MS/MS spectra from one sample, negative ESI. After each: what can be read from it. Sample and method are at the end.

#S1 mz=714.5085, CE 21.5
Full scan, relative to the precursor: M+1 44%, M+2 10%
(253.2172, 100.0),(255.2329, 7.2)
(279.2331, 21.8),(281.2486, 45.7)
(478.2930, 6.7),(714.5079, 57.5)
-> phosphatidylethanolamine; PE 16:1_18:1; C39H74NO8P; [M-H]-. RT 14.2 min.
Peak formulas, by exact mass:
714.5079: precursor
478.2930: C23H45NO7P-
281.2486: C18H33O2-
279.2331: C18H31O2-
255.2329: C16H31O2-
253.2172: C16H29O2-

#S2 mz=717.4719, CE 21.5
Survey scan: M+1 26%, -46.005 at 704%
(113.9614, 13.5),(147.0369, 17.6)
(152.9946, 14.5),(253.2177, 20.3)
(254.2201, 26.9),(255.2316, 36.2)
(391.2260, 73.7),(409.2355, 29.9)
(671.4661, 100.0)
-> Lipid: PG 16:1_16:1 (C38H71O10P, [M-H]-). RT 14.2 min.
Peak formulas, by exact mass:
671.4661: C37H68O8P- (loss of CH2O2)
409.2355: C19H38O7P-
391.2260: C19H36O6P-
253.2177: C16H29O2-

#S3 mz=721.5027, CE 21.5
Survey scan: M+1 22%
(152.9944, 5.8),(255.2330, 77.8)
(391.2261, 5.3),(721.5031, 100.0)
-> PG 16:0_16:0, C38H75O10P, [M-H]-; phosphatidylglycerol (or its isomer BMP) by its class-specific fragments. The spectrum gives chain length, not branching or attachment site. RT 14.3 min.
Peak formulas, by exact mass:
721.5031: precursor
391.2261: C19H36O6P-
255.2330: C16H31O2-

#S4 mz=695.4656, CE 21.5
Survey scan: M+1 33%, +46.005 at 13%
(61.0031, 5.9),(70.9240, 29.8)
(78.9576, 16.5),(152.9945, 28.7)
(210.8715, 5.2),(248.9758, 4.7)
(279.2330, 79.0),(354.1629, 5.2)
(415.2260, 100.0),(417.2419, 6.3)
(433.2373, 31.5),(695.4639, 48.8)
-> Level 3: PA 18:2_18:2 | C39H69O8P | [M-H]-. Double-bond positions are not determined. RT 14.2 min.
Peak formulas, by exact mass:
695.4639: precursor
417.2419: C21H38O6P-
415.2260: C21H36O6P-
279.2330: C18H31O2-

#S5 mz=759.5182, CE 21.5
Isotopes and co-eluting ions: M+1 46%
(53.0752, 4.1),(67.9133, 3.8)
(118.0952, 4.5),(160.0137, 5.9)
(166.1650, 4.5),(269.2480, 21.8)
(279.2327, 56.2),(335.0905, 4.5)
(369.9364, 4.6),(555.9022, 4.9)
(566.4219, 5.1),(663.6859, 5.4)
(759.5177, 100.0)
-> C41H76O10P-; most likely C41H77O10P as [M-H]-. No structure assigned. RT 14.2 min.
Peak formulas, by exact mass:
759.5177: precursor
335.0905: C13H20O8P-
279.2327: C18H31O2-
269.2480: C17H33O2-

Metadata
Source: Solanum lycopersicum
MS platform: Thermo Q Exactive Plus Orbitrap
Treatment: hypoxia (48 h waterlogging)
Method: C30 reversed phase, negative mode
Extract: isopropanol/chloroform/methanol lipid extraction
Material: roots
Strain: Moneymaker
Sample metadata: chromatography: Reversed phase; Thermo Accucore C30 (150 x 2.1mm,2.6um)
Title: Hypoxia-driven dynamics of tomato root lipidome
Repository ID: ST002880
